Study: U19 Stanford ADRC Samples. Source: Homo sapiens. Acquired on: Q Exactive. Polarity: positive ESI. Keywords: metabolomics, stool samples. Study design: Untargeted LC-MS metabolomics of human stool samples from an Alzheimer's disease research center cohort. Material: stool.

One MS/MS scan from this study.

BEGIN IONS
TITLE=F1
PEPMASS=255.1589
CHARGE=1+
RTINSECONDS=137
84.0809 24
87.0442 18 C4H7O2+
99.0441 39 C5H7O2+
107.0857 20 C8H11+
133.0651 65 C9H9O+
137.0601 100 C8H9O2+
165.0912 56 C10H13O2+
183.1021 17 C10H15O3+
239.1274 23 C13H19O4+
255.1592 76 C14H23O4+ (precursor)
END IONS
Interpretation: The ion is best explained as C14H23O4+.
